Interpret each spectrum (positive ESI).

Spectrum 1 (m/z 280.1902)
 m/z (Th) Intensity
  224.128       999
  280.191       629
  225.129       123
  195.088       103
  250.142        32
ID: Likely formula C16H25NO3 ([M+H]+, ion C16H26NO3+). Retention time: 6.5 min.
Peaks:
  224.128: C12H18NO3+ (loss of C4H8)
  280.191: precursor

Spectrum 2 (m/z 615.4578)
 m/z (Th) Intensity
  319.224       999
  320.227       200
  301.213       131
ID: Composition C36H64NaO6+; not identified further. Class: Fatty Acyls. Retention time: 6.6 min.
Peaks:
  301.213: C18H30NaO2+
  319.224: C18H32NaO3+

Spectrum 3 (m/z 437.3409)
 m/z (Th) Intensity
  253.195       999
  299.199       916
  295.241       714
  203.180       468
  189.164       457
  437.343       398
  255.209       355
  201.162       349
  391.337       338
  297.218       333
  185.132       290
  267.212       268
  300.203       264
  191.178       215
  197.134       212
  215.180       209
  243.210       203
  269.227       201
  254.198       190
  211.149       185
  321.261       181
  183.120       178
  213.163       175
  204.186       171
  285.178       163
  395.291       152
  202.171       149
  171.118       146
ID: Composition C30H45O2+; not identified further. Retention time: 6.6 min.
Peaks:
  185.132: C14H17+
  189.164: C14H21+
  202.171: C15H22+•
  203.180: C15H23+
  211.149: C16H19+
  213.163: C16H21+
  215.180: C16H23+
  243.210: C18H27+
  253.195: C19H25+
  255.209: C19H27+
  267.212: C20H27+
  269.227: C20H29+
  295.241: C22H31+
  299.199: C20H27O2+
  391.337: C29H43+ (loss of CH2O2)
  437.343: precursor

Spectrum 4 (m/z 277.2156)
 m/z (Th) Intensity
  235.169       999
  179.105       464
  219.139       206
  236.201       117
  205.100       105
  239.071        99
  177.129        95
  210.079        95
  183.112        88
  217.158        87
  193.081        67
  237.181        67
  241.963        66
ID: Composition C18H29O2+; not identified further. Retention time: 6.8 min.
Peaks:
  217.158: C15H21O+ (loss of C3H8O)
  219.139: C14H19O2+ (loss of C4H10)
  235.169: C15H23O2+ (loss of C3H6)

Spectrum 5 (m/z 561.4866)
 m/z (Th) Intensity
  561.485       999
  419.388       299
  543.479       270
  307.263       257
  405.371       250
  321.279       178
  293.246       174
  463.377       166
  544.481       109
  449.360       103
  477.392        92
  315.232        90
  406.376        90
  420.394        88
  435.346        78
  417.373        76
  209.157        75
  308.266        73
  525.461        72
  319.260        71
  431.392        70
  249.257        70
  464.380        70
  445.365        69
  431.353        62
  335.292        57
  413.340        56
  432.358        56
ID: Composition C36H65O4+; not identified further. Retention time: 6.9 min.
Peaks:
  249.257: C18H33+
  293.246: C19H33O2+
  307.263: C20H35O2+
  321.279: C21H37O2+
  405.371: C27H49O2+
  417.373: C28H49O2+
  419.388: C28H51O2+
  431.353: C28H47O3+
  432.358: C28H48O3+•
  435.346: C27H47O4+
  449.360: C28H49O4+
  463.377: C29H51O4+ (loss of C7H14)
  477.392: C30H53O4+ (loss of C6H12)
  543.479: C36H63O3+ (loss of H2O)
  561.485: precursor

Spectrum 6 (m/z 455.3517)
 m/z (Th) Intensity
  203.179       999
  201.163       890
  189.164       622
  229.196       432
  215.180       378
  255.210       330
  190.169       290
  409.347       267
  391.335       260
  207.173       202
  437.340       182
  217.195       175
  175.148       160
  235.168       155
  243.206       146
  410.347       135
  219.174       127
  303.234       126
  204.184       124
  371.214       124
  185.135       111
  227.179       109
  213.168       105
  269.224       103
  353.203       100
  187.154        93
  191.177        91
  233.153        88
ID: Composition C30H47O3+; not identified further. Retention time: 7.1 min.
Peaks:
  175.148: C13H19+
  189.164: C14H21+
  201.163: C15H21+
  203.179: C15H23+
  207.173: C14H23O+
  215.180: C16H23+
  217.195: C16H25+
  219.174: C15H23O+
  227.179: C17H23+
  229.196: C17H25+
  233.153: C15H21O2+
  235.168: C15H23O2+
  255.210: C19H27+
  391.335: C29H43+ (loss of CH2O2 + H2O)
  409.347: C29H45O+ (loss of CH2O2)
  437.340: C30H45O2+ (loss of H2O)

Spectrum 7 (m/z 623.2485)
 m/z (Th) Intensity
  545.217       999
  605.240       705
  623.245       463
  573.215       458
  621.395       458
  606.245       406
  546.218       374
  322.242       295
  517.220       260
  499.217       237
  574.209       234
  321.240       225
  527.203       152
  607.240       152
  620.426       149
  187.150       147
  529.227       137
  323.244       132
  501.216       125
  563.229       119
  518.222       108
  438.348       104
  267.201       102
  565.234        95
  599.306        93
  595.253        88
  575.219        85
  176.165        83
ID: Likely formula C35H34N4O7 ([M+H]+, ion C35H35N4O7+). Class: Tetrapyrroles and derivatives. Retention time: 7.4 min.
Peaks:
  176.165: C9H22NO2+
  501.216: C33H29N2O3+
  545.217: C33H29N4O4+ (loss of C2H6O3)
  563.229: C33H31N4O5+ (loss of C2H4O2)
  565.234: C34H33N2O6+ (loss of CH2N2O)
  573.215: C34H29N4O5+ (loss of CH6O2)
  595.253: C34H35N4O6+ (loss of CO)
  605.240: C35H33N4O6+ (loss of H2O)
  606.245: C35H34N4O6+•
  623.245: precursor

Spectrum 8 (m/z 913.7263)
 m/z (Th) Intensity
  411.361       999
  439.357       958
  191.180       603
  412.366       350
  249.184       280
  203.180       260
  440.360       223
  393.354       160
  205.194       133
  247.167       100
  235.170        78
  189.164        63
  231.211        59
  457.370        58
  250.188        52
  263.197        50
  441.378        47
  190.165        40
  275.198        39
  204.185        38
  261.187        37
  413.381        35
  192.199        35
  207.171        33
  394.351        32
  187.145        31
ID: Composition C60H97O6+; not identified further. Retention time: 7.8 min.
Peaks:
  189.164: C14H21+
  203.180: C15H23+
  205.194: C15H25+
  231.211: C17H27+
  235.170: C15H23O2+
  249.184: C16H25O2+
  411.361: C29H47O+
  439.357: C30H47O2+

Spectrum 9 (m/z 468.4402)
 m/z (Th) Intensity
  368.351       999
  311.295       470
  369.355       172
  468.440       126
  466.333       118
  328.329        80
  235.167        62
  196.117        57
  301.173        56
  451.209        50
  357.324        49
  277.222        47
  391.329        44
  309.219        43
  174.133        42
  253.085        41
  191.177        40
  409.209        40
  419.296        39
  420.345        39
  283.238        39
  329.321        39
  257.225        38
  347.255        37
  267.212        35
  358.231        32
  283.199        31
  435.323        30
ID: Composition C29H58NO3+; not identified further. Retention time: 8.0 min.
Peaks:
  311.295: C20H39O2+
  368.351: C23H46NO2+
  468.440: precursor

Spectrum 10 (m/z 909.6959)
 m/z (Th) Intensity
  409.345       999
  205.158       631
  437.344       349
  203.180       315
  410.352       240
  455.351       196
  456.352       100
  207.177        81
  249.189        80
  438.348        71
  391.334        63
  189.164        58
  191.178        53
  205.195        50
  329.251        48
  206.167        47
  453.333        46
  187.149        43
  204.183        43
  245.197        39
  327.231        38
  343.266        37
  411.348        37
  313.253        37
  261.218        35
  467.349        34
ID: Composition C60H93O6+; not identified further. Retention time: 8.2 min.
Peaks:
  189.164: C14H21+
  203.180: C15H23+
  205.158: C14H21O+
  205.195: C15H25+
  391.334: C29H43+
  409.345: C29H45O+
  455.351: C30H47O3+

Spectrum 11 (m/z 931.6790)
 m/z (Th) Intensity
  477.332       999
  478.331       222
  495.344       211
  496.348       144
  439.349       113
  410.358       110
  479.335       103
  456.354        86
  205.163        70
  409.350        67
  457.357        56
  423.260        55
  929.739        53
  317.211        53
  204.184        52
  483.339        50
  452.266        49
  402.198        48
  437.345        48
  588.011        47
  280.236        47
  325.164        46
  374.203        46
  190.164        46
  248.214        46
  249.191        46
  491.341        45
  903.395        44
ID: Composition C60H92NaO6+; not identified further. This ion alone may not settle the call. Retention time: 8.2 min.
Peaks:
  317.211: C20H29O3+
  325.164: C17H25O6+
  477.332: C30H46NaO3+
  478.331: C28H46O6+•
  495.344: C30H48NaO4+

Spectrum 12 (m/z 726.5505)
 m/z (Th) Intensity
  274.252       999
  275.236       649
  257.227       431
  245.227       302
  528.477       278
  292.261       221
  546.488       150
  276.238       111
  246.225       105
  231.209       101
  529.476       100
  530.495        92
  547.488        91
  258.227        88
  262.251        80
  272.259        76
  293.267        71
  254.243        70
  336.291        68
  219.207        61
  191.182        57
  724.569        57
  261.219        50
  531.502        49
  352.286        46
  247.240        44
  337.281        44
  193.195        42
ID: [M+H]+ of HexCer 35:3;O3, C41H75NO9. Retention time: 8.7 min.
Peaks:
  193.195: C14H25+
  245.227: C18H29+
  257.227: C19H29+
  272.259: C16H34NO2+
  274.252: C19H32N+
  275.236: C19H31O+
  352.286: C21H38NO3+
  528.477: C35H62NO2+
  529.476: C39H61+
  530.495: C35H64NO2+
  546.488: C35H64NO3+
  547.488: C39H63O+

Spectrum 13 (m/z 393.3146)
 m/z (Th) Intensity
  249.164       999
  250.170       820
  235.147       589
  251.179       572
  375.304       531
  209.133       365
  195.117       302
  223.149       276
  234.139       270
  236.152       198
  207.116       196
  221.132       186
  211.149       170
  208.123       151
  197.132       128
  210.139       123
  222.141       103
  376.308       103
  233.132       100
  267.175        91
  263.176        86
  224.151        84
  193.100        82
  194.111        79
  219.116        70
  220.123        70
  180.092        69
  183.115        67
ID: Tentative composition C28H41O+. Retention time: 8.7 min.
Peaks:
  195.117: C15H15+
  197.132: C15H17+
  207.116: C16H15+
  209.133: C16H17+
  210.139: C16H18+•
  211.149: C16H19+
  221.132: C17H17+
  222.141: C17H18+•
  223.149: C17H19+
  234.139: C18H18+•
  235.147: C18H19+
  249.164: C19H21+
  250.170: C19H22+•
  251.179: C19H23+
  375.304: C28H39+ (loss of H2O)

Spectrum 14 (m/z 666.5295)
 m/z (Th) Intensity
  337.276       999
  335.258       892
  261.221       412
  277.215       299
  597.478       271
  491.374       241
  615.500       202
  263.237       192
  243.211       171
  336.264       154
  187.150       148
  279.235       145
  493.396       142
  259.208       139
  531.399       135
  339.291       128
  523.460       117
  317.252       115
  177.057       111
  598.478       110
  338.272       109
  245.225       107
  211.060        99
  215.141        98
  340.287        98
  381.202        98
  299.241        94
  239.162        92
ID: Composition C39H72NO7+; not identified further. Retention time: 9.8 min.
Peaks:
  177.057: C13H7N+•
  211.060: C10H11O5+
  243.211: C18H27+
  245.225: C18H29+
  261.221: C18H29O+
  263.237: C18H31O+
  277.215: C18H29O2+
  335.258: C21H35O3+
  337.276: C24H35N+•
  339.291: C24H37N+•
  491.374: C30H51O5+

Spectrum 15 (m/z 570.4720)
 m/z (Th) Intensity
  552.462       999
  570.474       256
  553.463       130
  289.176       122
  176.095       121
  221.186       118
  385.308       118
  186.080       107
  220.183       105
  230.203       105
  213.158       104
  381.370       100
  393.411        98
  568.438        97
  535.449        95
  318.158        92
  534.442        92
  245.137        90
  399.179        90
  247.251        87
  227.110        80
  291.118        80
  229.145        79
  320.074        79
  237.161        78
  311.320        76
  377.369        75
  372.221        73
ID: Composition C33H64NO6+; not identified further. Retention time: 9.9 min.
Peaks:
  220.183: C15H24O+•
  230.203: C17H26+•
  245.137: C12H21O5+
  552.462: C33H62NO5+ (loss of H2O)
  570.474: precursor

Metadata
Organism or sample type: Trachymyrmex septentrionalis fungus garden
Instrument: maXis
Extract: dichloromethane/methanol
Material: fungus garden
Method: C18 reversed phase, ESI, maXis Q-TOF
Title: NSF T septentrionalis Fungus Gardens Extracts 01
